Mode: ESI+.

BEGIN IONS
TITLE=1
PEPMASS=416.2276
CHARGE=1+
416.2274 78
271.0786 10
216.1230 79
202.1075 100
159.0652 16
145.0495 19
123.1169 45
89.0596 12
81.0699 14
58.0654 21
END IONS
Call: Ion C20H34NO8+, likely [M+H]+ of C20H33NO8; structure open. Confidence 0.92. RT = 174 s.
Assigned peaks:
416.2274: C20H34NO8+ precursor
216.1230: C10H18NO4+
202.1075: C9H16NO4+
159.0652: C7H11O4+
145.0495: C6H9O4+
123.1169: C9H15+
89.0596: C4H9O2+
81.0699: C6H9+
58.0654: C3H8N+

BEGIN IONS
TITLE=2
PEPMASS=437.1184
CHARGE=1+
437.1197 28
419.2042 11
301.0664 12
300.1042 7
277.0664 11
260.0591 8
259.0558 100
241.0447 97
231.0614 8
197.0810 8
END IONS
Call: No confident match or formula. RT = 160 s

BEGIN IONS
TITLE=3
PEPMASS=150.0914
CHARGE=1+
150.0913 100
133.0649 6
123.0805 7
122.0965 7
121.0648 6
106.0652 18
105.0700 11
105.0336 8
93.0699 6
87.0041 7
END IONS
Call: The ion is C9H12NO+. Confidence 0.99. RT = 165 s.
Assigned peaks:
150.0913: C9H12NO+ precursor
133.0649: C9H9O+ loss of NH3
123.0805: C8H11O+ loss of HCN
122.0965: C8H12N+ loss of CO
121.0648: C8H9O+ loss of CH3N
106.0652: C7H8N+ loss of C2H4O
105.0700: C8H9+ loss of CH3NO
105.0336: C7H5O+ loss of C2H7N
93.0699: C7H9+ loss of C2H3NO

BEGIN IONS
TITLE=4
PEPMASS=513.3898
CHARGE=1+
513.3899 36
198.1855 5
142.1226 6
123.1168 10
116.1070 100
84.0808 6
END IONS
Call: The ion is C28H53N2O6+. Confidence 0.99. RT = 168 s.
Assigned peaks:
513.3899: C28H53N2O6+ precursor
198.1855: C12H24NO+
142.1226: C8H16NO+
123.1168: C9H15+
116.1070: C6H14NO+
84.0808: C5H10N+

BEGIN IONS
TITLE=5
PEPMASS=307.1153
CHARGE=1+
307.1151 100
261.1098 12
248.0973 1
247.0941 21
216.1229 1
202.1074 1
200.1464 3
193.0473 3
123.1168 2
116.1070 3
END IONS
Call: Ion C14H20NaO6+, likely [M+Na]+ of C14H20O6; structure open. Confidence 0.95. RT = 184 s.
Assigned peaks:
307.1151: C14H20NaO6+ precursor
261.1098: C13H18NaO4+ loss of CH2O2
247.0941: C12H16NaO4+ loss of C2H4O2
193.0473: C8H10NaO4+
123.1168: C9H15+

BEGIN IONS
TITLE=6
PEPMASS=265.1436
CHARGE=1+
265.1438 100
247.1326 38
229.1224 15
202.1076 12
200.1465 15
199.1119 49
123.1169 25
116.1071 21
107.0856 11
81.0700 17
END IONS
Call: Ion C15H21O4+, likely [M+H]+ of C15H20O4; structure open. Confidence 0.93. RT = 181 s.
Assigned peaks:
265.1438: C15H21O4+ precursor
247.1326: C15H19O3+ loss of H2O
229.1224: C15H17O2+ loss of 2 H2O
199.1119: C14H15O+ loss of CH6O3
123.1169: C9H15+
107.0856: C8H11+
81.0700: C6H9+

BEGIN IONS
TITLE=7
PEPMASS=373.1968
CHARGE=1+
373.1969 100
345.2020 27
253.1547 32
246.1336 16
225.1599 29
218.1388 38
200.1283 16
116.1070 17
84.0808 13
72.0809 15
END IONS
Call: Ion C17H29N2O7+, likely [M+H]+ of C17H28N2O7; structure open. Confidence 0.85. RT = 185 s.
Assigned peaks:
373.1969: C17H29N2O7+ precursor
345.2020: C16H29N2O6+ loss of CO
253.1547: C13H21N2O3+
246.1336: C11H20NO5+
225.1599: C12H21N2O2+
218.1388: C10H20NO4+
200.1283: C10H18NO3+
116.1070: C6H14NO+
84.0808: C5H10N+
72.0809: C4H10N+

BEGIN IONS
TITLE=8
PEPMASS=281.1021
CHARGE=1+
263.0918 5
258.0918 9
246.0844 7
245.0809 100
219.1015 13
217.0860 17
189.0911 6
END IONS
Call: Ion C14H17O6+, likely [M+H]+ of C14H16O6; structure open. Confidence 0.97. RT = 184 s.
Assigned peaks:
263.0918: C14H15O5+ loss of H2O
245.0809: C14H13O4+ loss of 2 H2O
219.1015: C13H15O3+ loss of CH2O3
217.0860: C13H13O3+ loss of CH2O2 + H2O
189.0911: C12H13O2+ loss of C2H4O4

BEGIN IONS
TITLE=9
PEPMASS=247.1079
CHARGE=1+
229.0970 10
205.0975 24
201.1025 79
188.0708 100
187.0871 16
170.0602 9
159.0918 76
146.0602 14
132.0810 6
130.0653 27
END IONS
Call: [M+H]+, C13H14N2O3, CC(O)=NC(Cc1c[nH]c2ccccc12)C(=O)O, N-Acetyltryptophan [level 2]. RT = 188 s.
Assigned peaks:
229.0970: C13H13N2O2+ loss of H2O
205.0975: C11H13N2O2+ loss of C2H2O
201.1025: C12H13N2O+ loss of CH2O2
188.0708: C11H10NO2+ from *C(Cc1c[nH]c2ccccc12)C(=O)O
187.0871: C11H11N2O+ loss of C2H4O2
170.0602: C11H8NO+ loss of C2H7NO2
159.0918: C10H11N2+ tryptophan immonium
146.0602: C9H8NO+
132.0810: C9H10N+ from *Cc1c[nH]c2ccccc12
130.0653: C9H8N+ indolylmethyl (quinolinium)

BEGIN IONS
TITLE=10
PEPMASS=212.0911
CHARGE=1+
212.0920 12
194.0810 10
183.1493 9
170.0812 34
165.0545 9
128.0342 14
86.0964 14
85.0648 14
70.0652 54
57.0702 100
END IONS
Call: The ion is C10H14NO4+. Confidence 1.00. RT = 160 s.
Assigned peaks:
212.0920: C10H14NO4+ precursor
194.0810: C10H12NO3+ loss of H2O
170.0812: C8H12NO3+ loss of C2H2O
165.0545: C9H9O3+ loss of CH5NO
128.0342: C5H6NO3+ loss of C5H8O
85.0648: C5H9O+
70.0652: C4H8N+
57.0702: C4H9+

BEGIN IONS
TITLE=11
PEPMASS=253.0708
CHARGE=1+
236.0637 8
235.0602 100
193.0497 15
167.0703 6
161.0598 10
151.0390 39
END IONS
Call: Ion C12H13O6+, likely [M+H]+ of C12H12O6; structure open. Confidence 0.99. RT = 170 s.
Assigned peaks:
235.0602: C12H11O5+ loss of H2O
193.0497: C10H9O4+ loss of C2H4O2
167.0703: C9H11O3+ loss of C3H2O3
161.0598: C10H9O2+ loss of C2H4O4
151.0390: C8H7O3+
Ranked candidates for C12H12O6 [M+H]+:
0.10 Cc1cc(O)cc2c1C(=O)CC(O)(CC(=O)O)O2 (in silico)
0.06 5-(2,4-dihydroxy-6-methylphenyl)-3,5-dioxopentanoic acid, Cc1cc(O)cc(O)c1C(=O)CC(=O)CC(=O)O
0.06 CC1(O)CC(=O)c2c(CC(=O)O)cc(O)cc2O1 (in silico)
0.78 none of these

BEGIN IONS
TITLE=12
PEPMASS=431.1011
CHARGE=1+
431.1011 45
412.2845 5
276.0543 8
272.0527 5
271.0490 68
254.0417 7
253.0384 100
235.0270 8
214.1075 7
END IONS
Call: No confident match or formula. RT = 157 s

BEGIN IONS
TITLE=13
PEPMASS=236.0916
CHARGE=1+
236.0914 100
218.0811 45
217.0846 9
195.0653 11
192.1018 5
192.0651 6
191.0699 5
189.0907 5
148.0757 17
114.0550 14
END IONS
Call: The ion is C12H14NO4+. Confidence 0.98. RT = 166 s.
Assigned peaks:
236.0914: C12H14NO4+ precursor
218.0811: C12H12NO3+ loss of H2O
195.0653: C10H11O4+ loss of C2H3N
192.1018: C11H14NO2+ loss of CO2
192.0651: C10H10NO3+ loss of C2H4O
191.0699: C11H11O3+ loss of CH3NO
148.0757: C9H10NO+ loss of C3H4O3
114.0550: C5H8NO2+

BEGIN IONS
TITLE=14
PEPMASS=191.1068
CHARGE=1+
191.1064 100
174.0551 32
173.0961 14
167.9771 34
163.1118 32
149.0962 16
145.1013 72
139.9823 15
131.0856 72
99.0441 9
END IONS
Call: The ion is C12H15O2+. Confidence 1.00. RT = 177 s.
Assigned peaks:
191.1064: C12H15O2+ precursor
173.0961: C12H13O+ loss of H2O
163.1118: C11H15O+ loss of CO
149.0962: C10H13O+ loss of C2H2O
145.1013: C11H13+ loss of CH2O2
131.0856: C10H11+ loss of C2H4O2
99.0441: C5H7O2+ loss of C7H8

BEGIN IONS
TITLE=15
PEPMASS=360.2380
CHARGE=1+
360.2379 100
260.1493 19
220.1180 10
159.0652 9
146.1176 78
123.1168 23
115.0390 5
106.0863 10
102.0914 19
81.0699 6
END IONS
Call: Ion C18H34NO6+, likely [M+H]+ of C18H33NO6; structure open. Class: Fatty Acyls. Confidence 0.98. RT = 159 s.
Assigned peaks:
360.2379: C18H34NO6+ precursor
260.1493: C12H22NO5+
220.1180: C9H18NO5+
159.0652: C7H11O4+
146.1176: C7H16NO2+
123.1168: C9H15+
115.0390: C5H7O3+
106.0863: C4H12NO2+
102.0914: C5H12NO+
81.0699: C6H9+
Ranked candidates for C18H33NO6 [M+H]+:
0.13 COC(=O)CCC(=O)OCCOCCN1C(C)(C)CC(O)CC1(C)C (in silico)
0.07 COC(=O)CCC(=O)OC1CC(C)(C)N(OCC(C)(C)O)C(C)(C)C1
0.80 none of these

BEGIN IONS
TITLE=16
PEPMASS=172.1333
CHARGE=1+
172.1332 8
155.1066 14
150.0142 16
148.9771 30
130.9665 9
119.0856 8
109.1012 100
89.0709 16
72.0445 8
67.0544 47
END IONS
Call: Ion C9H18NO2+, likely [M+NH4]+ of C9H14O2; structure open. Confidence 0.93. RT = 168 s.
Assigned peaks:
172.1332: C9H18NO2+ precursor
155.1066: C9H15O2+ loss of NH3
119.0856: C9H11+ loss of 2 H2O + NH3
109.1012: C8H13+ loss of CH5NO2
67.0544: C5H7+

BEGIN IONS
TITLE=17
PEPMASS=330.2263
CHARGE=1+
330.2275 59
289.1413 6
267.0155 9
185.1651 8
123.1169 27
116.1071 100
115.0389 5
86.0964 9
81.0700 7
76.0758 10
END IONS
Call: Ion C17H32NO5+, likely [M+H]+ of C17H31NO5; structure open. Class: Fatty Acyls. Confidence 0.93. RT = 156 s.
Assigned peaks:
330.2275: C17H32NO5+ precursor
123.1169: C9H15+
116.1071: C6H14NO+
115.0389: C5H7O3+
86.0964: C5H12N+
81.0700: C6H9+
76.0758: C3H10NO+
Ranked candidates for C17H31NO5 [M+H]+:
0.09 COCCN1C(C)(C)CC(OC(=O)CCCC(=O)O)CC1(C)C (in silico)
0.06 COCCN1C(C)(C)CC(OC(=O)CCC(=O)OC)CC1(C)C (in silico)
0.85 none of these

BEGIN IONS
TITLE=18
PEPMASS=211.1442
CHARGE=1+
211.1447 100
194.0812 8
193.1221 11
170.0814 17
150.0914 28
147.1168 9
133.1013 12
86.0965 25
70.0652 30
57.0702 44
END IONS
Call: Ion C11H19N2O2+, likely [M+H]+ of C11H18N2O2; structure open. Confidence 0.94. RT = 170 s.
Assigned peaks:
211.1447: C11H19N2O2+ precursor
150.0914: C9H12NO+ loss of C2H7NO
133.1013: C10H13+ loss of CH6N2O2
86.0965: C5H12N+
70.0652: C4H8N+
57.0702: C4H9+
Ranked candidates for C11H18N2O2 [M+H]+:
0.29 Cyclo(proline-leucine), CC(C)CC1NC(=O)C2CCCN2C1=O
0.04 CC(C)CC1C(=O)NC2CCCN2C1=O
0.67 none of these

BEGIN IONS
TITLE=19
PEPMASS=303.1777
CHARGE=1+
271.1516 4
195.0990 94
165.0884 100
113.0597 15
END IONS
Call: The ion is C11H23N6O4+. Confidence 0.90. RT = 183 s.
Assigned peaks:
271.1516: C10H19N6O3+ loss of CH4O
165.0884: C6H9N6+
113.0597: C6H9O2+

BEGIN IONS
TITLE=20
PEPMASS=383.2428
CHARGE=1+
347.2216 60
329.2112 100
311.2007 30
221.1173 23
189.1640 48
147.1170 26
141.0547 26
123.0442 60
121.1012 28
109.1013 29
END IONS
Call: The ion is C21H35O6+. Confidence 1.00. RT = 175 s.
Assigned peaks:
347.2216: C21H31O4+ loss of 2 H2O
329.2112: C21H29O3+ loss of 3 H2O
311.2007: C21H27O2+ loss of H8O4
221.1173: C13H17O3+
189.1640: C14H21+
147.1170: C11H15+
141.0547: C7H9O3+
123.0442: C7H7O2+
109.1013: C8H13+

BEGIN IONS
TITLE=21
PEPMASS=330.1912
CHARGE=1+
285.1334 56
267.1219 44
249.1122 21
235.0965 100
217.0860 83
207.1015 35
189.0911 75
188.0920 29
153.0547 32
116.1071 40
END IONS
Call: The ion is C16H28NO6+. Confidence 0.96. RT = 186 s.
Assigned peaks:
285.1334: C14H21O6+ loss of C2H7N
267.1219: C14H19O5+ loss of C2H9NO
249.1122: C14H17O4+ loss of C2H11NO2
235.0965: C13H15O4+ loss of C3H13NO2
217.0860: C13H13O3+
188.0920: C8H14NO4+
153.0547: C8H9O3+

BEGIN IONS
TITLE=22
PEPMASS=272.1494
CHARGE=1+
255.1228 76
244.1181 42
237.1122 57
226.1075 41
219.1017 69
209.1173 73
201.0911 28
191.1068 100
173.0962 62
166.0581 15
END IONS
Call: The ion is C13H22NO5+. Confidence 1.00. RT = 175 s.
Assigned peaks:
255.1228: C13H19O5+ loss of NH3
244.1181: C11H18NO5+ loss of C2H4
237.1122: C13H17O4+ loss of H2O + NH3
226.1075: C11H16NO4+ loss of C2H6O
219.1017: C13H15O3+ loss of 2 H2O + NH3
209.1173: C12H17O3+ loss of CH5NO2
201.0911: C13H13O2+ loss of H9NO3
191.1068: C12H15O2+ loss of CH7NO3
173.0962: C12H13O+ loss of CH9NO4

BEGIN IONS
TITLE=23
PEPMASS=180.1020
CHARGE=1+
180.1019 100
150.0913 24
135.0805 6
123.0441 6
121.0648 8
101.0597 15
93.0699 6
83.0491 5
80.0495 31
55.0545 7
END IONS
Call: The ion is C10H14NO2+. Confidence 0.99. RT = 164 s.
Assigned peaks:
180.1019: C10H14NO2+ precursor
150.0913: C9H12NO+ loss of CH2O
135.0805: C9H11O+ loss of CH3NO
123.0441: C7H7O2+ loss of C3H7N
121.0648: C8H9O+ loss of C2H5NO
101.0597: C5H9O2+ loss of C5H5N
93.0699: C7H9+ loss of C3H5NO2
83.0491: C5H7O+ loss of C5H7NO
80.0495: C5H6N+
55.0545: C4H7+

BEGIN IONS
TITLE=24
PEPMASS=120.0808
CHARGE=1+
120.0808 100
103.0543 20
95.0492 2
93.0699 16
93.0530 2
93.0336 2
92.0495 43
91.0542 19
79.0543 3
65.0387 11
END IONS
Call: The ion is C8H10N+. Confidence 1.00. RT = 167 s.
Assigned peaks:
120.0808: C8H10N+ precursor
103.0543: C8H7+ loss of NH3
93.0699: C7H9+ loss of HCN
92.0495: C6H6N+ loss of C2H4
91.0542: C7H7+ loss of CH3N
79.0543: C6H7+ loss of C2H3N
65.0387: C5H5+ loss of C3H5N

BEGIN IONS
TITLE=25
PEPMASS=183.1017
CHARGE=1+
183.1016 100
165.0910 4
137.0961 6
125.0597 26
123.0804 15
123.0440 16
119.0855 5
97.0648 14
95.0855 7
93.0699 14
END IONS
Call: The ion is C10H15O3+. Confidence 1.00. RT = 160 s.
Assigned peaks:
183.1016: C10H15O3+ precursor
165.0910: C10H13O2+ loss of H2O
137.0961: C9H13O+ loss of CH2O2
125.0597: C7H9O2+ loss of C3H6O
123.0804: C8H11O+ loss of C2H4O2
123.0440: C7H7O2+ loss of C3H8O
119.0855: C9H11+ loss of CH2O2 + H2O
97.0648: C6H9O+ loss of C4H6O2
95.0855: C7H11+ loss of C3H4O3
93.0699: C7H9+ loss of C3H6O3

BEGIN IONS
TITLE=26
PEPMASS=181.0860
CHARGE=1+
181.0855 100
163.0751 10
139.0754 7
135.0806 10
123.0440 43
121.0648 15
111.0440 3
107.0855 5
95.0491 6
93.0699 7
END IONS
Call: The ion is C10H13O3+. Confidence 1.00. RT = 149 s.
Assigned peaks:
181.0855: C10H13O3+ precursor
163.0751: C10H11O2+ loss of H2O
139.0754: C8H11O2+ loss of C2H2O
135.0806: C9H11O+ loss of CH2O2
123.0440: C7H7O2+ loss of C3H6O
121.0648: C8H9O+ loss of C2H4O2
111.0440: C6H7O2+ loss of C4H6O
107.0855: C8H11+ loss of C2H2O3
95.0491: C6H7O+ loss of C4H6O2
93.0699: C7H9+ loss of C3H4O3

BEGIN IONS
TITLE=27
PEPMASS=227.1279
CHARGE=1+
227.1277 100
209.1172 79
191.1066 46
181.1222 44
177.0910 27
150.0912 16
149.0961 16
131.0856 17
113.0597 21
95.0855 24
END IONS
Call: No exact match. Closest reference: 2-((1S)-1-Hydroxypentyl)-4-methoxy-2,3-dihydropyran-6-one, CCCCC(O)C1CC(OC)=CC(=O)O1 ([M+H]+ 215.1278), shifted by +12.0000 (+C). (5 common, 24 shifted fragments) So [M+H]+ of C12H18O4. The scaffold is a hypothesis. RT = 184 s.
Assigned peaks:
227.1277: C12H19O4+ precursor
209.1172: C12H17O3+ loss of H2O
191.1066: C12H15O2+ loss of 2 H2O
181.1222: C11H17O2+ loss of CH2O2
177.0910: C11H13O2+ loss of CH6O2
149.0961: C10H13O+ loss of C2H6O3
131.0856: C10H11+ loss of C2H8O4
113.0597: C6H9O2+
95.0855: C7H11+

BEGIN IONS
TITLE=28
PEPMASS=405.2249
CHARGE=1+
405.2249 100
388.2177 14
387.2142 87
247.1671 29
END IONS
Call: Ion C21H34NaO6+, likely [M+Na]+ of C21H34O6; structure open. Confidence 0.95. RT = 176 s.
Assigned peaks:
405.2249: C21H34NaO6+ precursor
387.2142: C21H32NaO5+ loss of H2O
247.1671: C14H24NaO2+

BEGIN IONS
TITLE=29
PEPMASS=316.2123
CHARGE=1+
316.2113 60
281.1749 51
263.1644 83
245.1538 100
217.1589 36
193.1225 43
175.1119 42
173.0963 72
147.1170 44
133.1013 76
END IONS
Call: The ion is C16H30NO5+. Confidence 0.98. RT = 190 s.
Assigned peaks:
316.2113: C16H30NO5+ precursor
281.1749: C16H25O4+ loss of H2O + NH3
263.1644: C16H23O3+ loss of 2 H2O + NH3
245.1538: C16H21O2+ loss of H9NO3
217.1589: C15H21O+ loss of CH9NO4
173.0963: C12H13O+
147.1170: C11H15+
133.1013: C10H13+

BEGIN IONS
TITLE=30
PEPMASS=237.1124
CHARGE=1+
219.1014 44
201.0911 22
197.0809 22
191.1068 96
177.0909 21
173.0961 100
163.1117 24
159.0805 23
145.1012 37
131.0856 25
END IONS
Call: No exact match. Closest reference: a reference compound, CC(C(=O)O)=C1CCC2(C)CCC(=O)C(C)C2C1=O ([M+H]+ 265.1434), shifted by -28.0313 (-C2H4). 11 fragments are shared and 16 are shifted. That gives C13H16O4 ([M+H]+). The scaffold is a hypothesis. RT = 174 s.
Assigned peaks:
219.1014: C13H15O3+ loss of H2O
201.0911: C13H13O2+ loss of 2 H2O
191.1068: C12H15O2+ loss of CH2O2
177.0909: C11H13O2+ loss of C2H4O2
173.0961: C12H13O+ loss of CH2O2 + H2O
163.1117: C11H15O+ loss of C2H2O3
159.0805: C11H11O+ loss of C2H6O3
145.1012: C11H13+ loss of C2H4O4
131.0856: C10H11+

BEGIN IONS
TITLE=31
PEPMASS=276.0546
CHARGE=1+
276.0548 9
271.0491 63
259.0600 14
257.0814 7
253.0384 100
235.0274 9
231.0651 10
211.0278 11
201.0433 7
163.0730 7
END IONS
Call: No confident match or formula. RT = 155 s

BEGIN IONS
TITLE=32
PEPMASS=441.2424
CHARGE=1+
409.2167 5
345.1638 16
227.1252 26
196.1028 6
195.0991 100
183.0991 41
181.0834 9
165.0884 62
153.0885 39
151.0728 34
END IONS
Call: No confident match or formula. RT = 173 s

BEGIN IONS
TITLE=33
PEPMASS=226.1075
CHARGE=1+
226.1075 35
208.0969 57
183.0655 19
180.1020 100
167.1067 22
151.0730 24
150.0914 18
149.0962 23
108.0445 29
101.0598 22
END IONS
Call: The ion is C11H16NO4+. Confidence 1.00. RT = 171 s.
Assigned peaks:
226.1075: C11H16NO4+ precursor
208.0969: C11H14NO3+ loss of H2O
183.0655: C9H11O4+ loss of C2H5N
180.1020: C10H14NO2+ loss of CH2O2
167.1067: C10H15O2+ loss of CHNO2
150.0914: C9H12NO+ loss of C2H4O3
149.0962: C10H13O+ loss of CH3NO3
108.0445: C6H6NO+
101.0598: C5H9O2+

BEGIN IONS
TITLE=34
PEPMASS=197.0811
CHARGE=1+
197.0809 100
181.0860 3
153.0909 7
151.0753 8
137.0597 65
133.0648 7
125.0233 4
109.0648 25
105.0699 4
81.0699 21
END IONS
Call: Level 3: related to the [M+H]+ ion of Terrein, CCCC1CC(=O)C(=O)C1=O, with +C2H2O (+42.0106 Da). (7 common, 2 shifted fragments) So [M+H]+ of C10H12O4. The formula is firmer than the structure. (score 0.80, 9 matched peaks). RT = 154 s.
Assigned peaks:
197.0809: C10H13O4+ precursor
151.0753: C9H11O2+ loss of CH2O2
137.0597: C8H9O2+ loss of C2H4O2
133.0648: C9H9O+ loss of CH2O2 + H2O
109.0648: C7H9O+ loss of C3H4O3
81.0699: C6H9+

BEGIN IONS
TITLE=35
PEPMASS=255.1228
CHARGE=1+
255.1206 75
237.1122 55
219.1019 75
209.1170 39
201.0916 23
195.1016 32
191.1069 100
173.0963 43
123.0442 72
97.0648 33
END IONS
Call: Not annotated. RT = 186 s

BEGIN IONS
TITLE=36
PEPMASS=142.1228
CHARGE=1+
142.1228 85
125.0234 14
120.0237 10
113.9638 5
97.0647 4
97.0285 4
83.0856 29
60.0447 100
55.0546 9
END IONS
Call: Ion C8H16NO+, likely [M+H]+ of C8H15NO; structure open. Confidence 0.93. RT = 171 s.
Assigned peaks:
142.1228: C8H16NO+ precursor
97.0647: C6H9O+ loss of C2H7N
83.0856: C6H11+ loss of C2H5NO
60.0447: C2H6NO+ loss of C6H10
55.0546: C4H7+ loss of C4H9NO
Ranked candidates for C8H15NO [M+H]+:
0.47 N-Cyclohexylacetamide, CC(=O)NC1CCCCC1
0.53 none of these

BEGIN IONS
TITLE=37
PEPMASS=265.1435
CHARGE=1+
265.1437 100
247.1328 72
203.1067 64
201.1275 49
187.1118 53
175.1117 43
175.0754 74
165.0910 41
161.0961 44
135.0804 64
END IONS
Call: Formula only (level 4): ion C15H21O4+; adduct uncertain. RT = 155 s.
Assigned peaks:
265.1437: C15H21O4+ precursor
247.1328: C15H19O3+ loss of H2O
203.1067: C13H15O2+ loss of C2H6O2
201.1275: C14H17O+ loss of CH2O2 + H2O
187.1118: C13H15O+ loss of C2H6O3
175.1117: C12H15O+ loss of C3H6O3
175.0754: C11H11O2+ loss of C4H10O2
165.0910: C10H13O2+
161.0961: C11H13O+
135.0804: C9H11O+

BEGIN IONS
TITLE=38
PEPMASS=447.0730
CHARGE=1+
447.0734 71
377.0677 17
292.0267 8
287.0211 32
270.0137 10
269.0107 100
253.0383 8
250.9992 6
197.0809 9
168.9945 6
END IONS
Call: Unassigned. RT = 158 s

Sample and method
Species: Alternaria
MS platform: Q Exactive
Study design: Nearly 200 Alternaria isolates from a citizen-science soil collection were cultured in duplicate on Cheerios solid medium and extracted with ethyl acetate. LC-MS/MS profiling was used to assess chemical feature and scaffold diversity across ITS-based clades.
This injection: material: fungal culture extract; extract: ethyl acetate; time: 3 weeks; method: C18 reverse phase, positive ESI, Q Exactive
Project: Chemical and Genetic Fungal Diversity
